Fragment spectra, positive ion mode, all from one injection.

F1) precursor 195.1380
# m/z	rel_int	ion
67.0550	702	C5H7+
79.0548	457	C6H7+
81.0705	999	C6H9+
93.0704	656	C7H9+
95.0860	473	C7H11+
107.0858	598	C8H11+ (loss of C4H8O2)
113.9640	341
126.9720	308
133.1013	380	C10H13+ (loss of C2H6O2)
135.1168	430	C10H15+ (loss of C2H4O2)
149.9616	441
172.9774	367
177.1639	305
195.1382	329	C12H19O2+ precursor
What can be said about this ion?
The ion is C12H19O2+. (p = 1.00). It comes off at 244 s.

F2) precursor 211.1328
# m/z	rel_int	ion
67.0550	321	C5H7+
79.0548	312	C6H7+
81.0341	670	C5H5O+
81.0704	480	C6H9+
83.0861	531	C6H11+
88.0762	300
95.0496	360	C6H7O+
105.0338	599	C7H5O+
119.0857	296	C9H11+ (loss of C3H8O3)
133.1009	296	C10H13+ (loss of C2H6O3)
141.1385	392
149.0597	999	C9H9O2+ (loss of C3H10O)
167.1543	359
193.1222	486	C12H17O2+ (loss of H2O)
What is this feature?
Likely formula C12H18O3 ([M+H]+, ion C12H19O3+). (p = 0.95). It comes off at 245 s.
Candidates for C12H18O3 [M+H]+, with the chance of each: 2-furan-octanoic acid, O=C(O)CCCCCCCc1ccco1 20%; something else 80%

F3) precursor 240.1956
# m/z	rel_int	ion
57.0707	999	C4H9+
60.0451	425
69.0705	786	C5H9+
83.0861	507	C6H11+
85.0653	820	C5H9O+
95.0860	479	C7H11+
97.1015	431	C7H13+
100.1125	531
111.1171	410	C8H15+
121.1013	409	C9H13+
127.0755	356	C7H11O2+
159.9690	279
198.2217	773
223.1693	251	C14H23O2+ (loss of NH3)
Annotation?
The ion is C14H26NO2+. (p = 0.93). It comes off at 246 s.

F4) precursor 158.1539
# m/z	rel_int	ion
55.9352	14
57.0707	99	C4H9+
72.0814	23	C4H10N+ (loss of C5H10O)
78.9976	14
90.9771	14
97.0080	34
102.0917	398	C5H12NO+ (loss of C4H8)
103.0950	28
106.9923	66
113.9639	22
116.1073	13
125.0026	58
128.9509	22
158.1539	999	C9H20NO+ precursor
Identity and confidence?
The ion is C9H20NO+. (p = 1.00). It comes off at 246 s.

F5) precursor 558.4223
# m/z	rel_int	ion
57.0343	100	C3H5O+
59.0499	999	C3H7O+
60.0533	33
115.0755	46	C6H11O2+
117.0912	315	C6H13O2+
175.1328	115	C9H19O3+
233.1745	54	C12H25O4+
370.1687	28
373.3532	31
395.9548	34
452.2335	30
491.1821	28
510.9237	27
530.5507	31
Best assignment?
C27H56O10, seen as [M+NH4]+; assigned to PPG (9), CC(O)COC(C)COC(C)COC(C)COC(C)COC(C)COC(C)COC(C)COC(C)CO. Class: Organooxygen compounds. (p = 0.95). It comes off at 254 s.
Candidates for C27H56O10 [M+NH4]+, with the chance of each: PPG (9), CC(O)COC(C)COC(C)COC(C)COC(C)COC(C)COC(C)COC(C)COC(C)CO 95%; something else 5%

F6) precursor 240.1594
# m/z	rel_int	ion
67.0550	224	C5H7+
69.0705	172	C5H9+
81.0704	459	C6H9+
83.0861	273	C6H11+
95.0860	909	C7H11+
100.1125	189	C6H14N+
107.0856	195	C8H11+
109.1014	201	C8H13+
121.1014	305	C9H13+
187.1480	171
194.1540	180	C12H20NO+ (loss of CH2O2)
196.1332	367	C11H18NO2+ (loss of C2H4O)
223.1693	160
240.1593	999	C13H22NO3+ precursor
Best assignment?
The ion is C13H22NO3+. (p = 1.00). It comes off at 254 s.

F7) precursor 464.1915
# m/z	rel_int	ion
89.0602	178	C4H9O2+
105.0339	106	C7H5O+
149.0233	513	C8H5O3+
149.0597	999	C9H9O2+
150.0269	36
150.0630	114
193.0860	189	C11H13O3+
194.0893	20
202.0566	12
237.0756	21
281.1008	12
296.9755	11
324.3184	12
330.3287	11
Annotation?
Likely formula C23H26O9 ([M+NH4]+, ion C23H30NO9+). Class: Benzene and substituted derivatives. (p = 0.99). It comes off at 257 s.
Candidates for C23H26O9 [M+NH4]+, with the chance of each: O=C(OCCOCCOC(=O)c1ccccc1C(=O)OCCOCCO)c1ccccc1 (in silico) 23%; something else 77%

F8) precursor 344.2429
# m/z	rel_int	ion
81.0704	207	C6H9+
93.0703	180	C7H9+
95.0859	169	C7H11+
107.0858	149	C8H11+
121.1013	377	C9H13+
131.0856	121	C10H11+
135.1168	282	C10H15+
255.1740	198	C18H23O+ (loss of H11NO4)
263.2003	394	C17H27O2+ (loss of CH7NO3)
273.1846	719	C18H25O2+ (loss of H9NO3)
274.1880	170
291.1951	999	C18H27O3+ (loss of 2 H2O + NH3)
292.1985	240
309.2057	353	C18H29O4+ (loss of H2O + NH3)
Identity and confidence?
Likely formula C18H30O5 ([M+NH4]+, ion C18H34NO5+). (p = 0.99). It comes off at 265 s.

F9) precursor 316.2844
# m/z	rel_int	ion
57.0707	599	C4H9+
67.0549	387	C5H7+
69.0705	999	C5H9+
81.0705	655	C6H9+
83.0861	786	C6H11+
95.0861	840	C7H11+
97.1016	829	C7H13+
109.1015	609	C8H13+
111.1171	388	C8H15+
121.1014	368	C9H13+
245.2264	575	C18H29+ (loss of H9NO3)
263.2369	648	C18H31O+ (loss of 2 H2O + NH3)
280.2630	358
299.2580	498	C18H35O3+ (loss of NH3)
What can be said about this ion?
The ion is C18H38NO3+. (p = 1.00). It comes off at 268 s.

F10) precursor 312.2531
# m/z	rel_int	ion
57.0706	460	C4H9+
67.0549	154	C5H7+
81.0704	280	C6H9+
83.0861	144	C6H11+
93.0705	155	C7H9+
95.0859	237	C7H11+
107.0860	145	C8H11+
109.1015	230	C8H13+
127.1119	280	C8H15O+
179.1430	999	C12H19O+
277.2159	972	C18H29O2+ (loss of H2O + NH3)
278.2194	251
294.2423	262
295.2265	483	C18H31O3+ (loss of NH3)
Best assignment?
The ion is C18H34NO3+. (p = 1.00). It comes off at 268 s.

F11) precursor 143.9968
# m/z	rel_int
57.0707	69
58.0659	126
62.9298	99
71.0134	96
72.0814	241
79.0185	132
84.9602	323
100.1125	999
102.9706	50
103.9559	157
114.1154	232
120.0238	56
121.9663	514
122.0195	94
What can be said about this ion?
No confident match or formula. It comes off at 268 s.

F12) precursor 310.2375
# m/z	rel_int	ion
57.0707	295	C4H9+
67.0549	302	C5H7+
81.0704	394	C6H9+
93.0702	287	C7H9+
95.0860	364	C7H11+
107.0859	329	C8H11+
109.1015	249	C8H13+
125.0962	238	C8H13O+
133.1013	239	C10H13+
151.1117	511	C10H15O+
155.1066	273	C9H15O2+
275.2004	999	C18H27O2+ (loss of H2O + NH3)
292.2261	403
293.2109	528	C18H29O3+ (loss of NH3)
What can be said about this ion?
The ion is C18H32NO3+. (p = 1.00). It comes off at 270 s.

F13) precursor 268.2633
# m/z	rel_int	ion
55.0550	209	C4H7+
57.0706	500	C4H9+
60.0452	242	C2H6NO+
69.0706	548	C5H9+
71.0862	182	C5H11+
80.9484	176
81.0705	165	C6H9+
83.0861	527	C6H11+
97.1017	249	C7H13+
109.1017	158	C8H13+
111.1173	167	C8H15+
226.2531	533	C15H32N+ (loss of C2H2O)
251.2005	153
268.2632	999	C17H34NO+ precursor
Which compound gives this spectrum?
The ion is C17H34NO+. (p = 1.00). It comes off at 274 s.
Candidates for C17H33NO [M+H]+, with the chance of each: N-[(E)-pentadec-2-enyl]acetamide, CCCCCCCCCCCCC=CCNC(C)=O 11%; something else 89%

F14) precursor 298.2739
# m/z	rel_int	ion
57.0707	544	C4H9+
67.0549	403	C5H7+
69.0705	788	C5H9+
71.0862	480	C5H11+
81.0704	999	C6H9+
83.0861	913	C6H11+
95.0860	986	C7H11+
97.1016	793	C7H13+
109.1015	612	C8H13+
111.1171	376	C8H15+
133.1012	338	C10H13+
245.2262	454	C18H29+ (loss of 2 H2O + NH3)
263.2367	351	C18H31O+ (loss of H2O + NH3)
280.2632	471	C18H34NO+ (loss of H2O)
Which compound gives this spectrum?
The ion is C18H36NO2+. (p = 1.00). It comes off at 275 s.

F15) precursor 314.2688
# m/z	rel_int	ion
57.0707	791	C4H9+
67.0549	529	C5H7+
69.0706	653	C5H9+
71.0862	366	C5H11+
81.0705	999	C6H9+
83.0861	665	C6H11+
95.0860	769	C7H11+
97.1016	499	C7H13+
109.1015	763	C8H13+
123.1170	376	C9H15+
127.1119	399	C8H15O+
172.1332	581	C9H18NO2+
245.2262	349
279.2316	434	C18H31O2+ (loss of H2O + NH3)
Annotation?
The ion is C18H36NO3+. (p = 1.00). It comes off at 278 s.

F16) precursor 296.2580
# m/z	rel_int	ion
57.0706	437	C4H9+
67.0549	715	C5H7+
69.0705	553	C5H9+
71.0862	476	C5H11+
81.0704	929	C6H9+
83.0861	537	C6H11+
93.0702	340	C7H9+
95.0860	999	C7H11+
97.1015	370	C7H13+
109.1014	819	C8H13+
121.1013	467	C9H13+
123.1169	338	C9H15+
135.1169	480	C10H15+
279.2318	728	C18H31O2+ (loss of NH3)
Best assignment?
The ion is C18H34NO2+. (p = 0.99). It comes off at 281 s.

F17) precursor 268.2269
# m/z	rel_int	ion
57.0707	239	C4H9+
67.0550	234	C5H7+
69.0705	318	C5H9+
71.0862	999	C5H11+
81.0704	380	C6H9+
83.0861	186	C6H11+
95.0860	380	C7H11+
99.0809	692	C6H11O+
109.1015	242	C8H13+
135.1169	354	C10H15+
141.0910	421	C8H13O2+
153.1273	213	C10H17O+
226.2528	221
251.2003	752	C16H27O2+ (loss of NH3)
Annotation?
The ion is C16H30NO2+. (p = 0.96). It comes off at 281 s.

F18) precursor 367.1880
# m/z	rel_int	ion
57.0707	19
90.9772	12
134.9842	66	C3H4O4P+
152.9947	238	C3H6O5P+
162.9790	169	C4H4O5P+
180.9896	999	C4H6O6P+
181.9929	41
182.9937	11
199.0001	35
237.0521	81	C8H14O6P+
255.0626	44	C8H16O7P+
293.1148	15
311.1252	14
What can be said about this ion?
Likely formula C16H31O7P ([M+H]+, ion C16H32O7P+). Class: Organic phosphonic acids and derivatives. (p = 0.94). It comes off at 286 s.
Candidates for C16H31O7P [M+H]+, with the chance of each: CCCCOC(=O)CC(C(=O)O)P(=O)(OCCCC)OCCCC (in silico) 7%; CCCCOC(=O)CC(C(=O)OCCCC)P(=O)(OCC)OCC (in silico) 5%; something else 88%

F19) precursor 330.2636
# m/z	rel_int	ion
67.0549	800	C5H7+
69.0706	377	C5H9+
81.0705	999	C6H9+
83.0861	370	C6H11+
93.0703	603	C7H9+
95.0860	494	C7H11+
107.0858	387	C8H11+
109.1015	601	C8H13+
121.1014	362	C9H13+
139.1117	449	C9H15O+
155.1066	401	C9H15O2+
173.1172	417	C9H17O3+
277.2161	587	C18H29O2+ (loss of 2 H2O + NH3)
295.2266	353	C18H31O3+ (loss of H2O + NH3)
What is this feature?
Likely formula C18H32O4 ([M+NH4]+, ion C18H36NO4+). (p = 0.99). It comes off at 290 s.

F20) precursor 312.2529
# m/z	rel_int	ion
57.0707	450	C4H9+
67.0549	272	C5H7+
71.0862	323	C5H11+
81.0705	500	C6H9+
93.0704	250	C7H9+
95.0859	297	C7H11+
109.1016	311	C8H13+
133.1014	254	C10H13+
135.1169	236	C10H15+
137.0961	464	C9H13O+
141.1273	308	C9H17O+
193.1590	323	C13H21O+
277.2162	999	C18H29O2+ (loss of H2O + NH3)
294.2428	302	C18H32NO2+ (loss of H2O)
Which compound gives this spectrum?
The ion is C18H34NO3+. (p = 1.00). It comes off at 294 s.

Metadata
Source: Homo sapiens
MS platform: Q Exactive
Study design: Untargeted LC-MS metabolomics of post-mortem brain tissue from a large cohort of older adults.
This injection: material: brain tissue
Dataset: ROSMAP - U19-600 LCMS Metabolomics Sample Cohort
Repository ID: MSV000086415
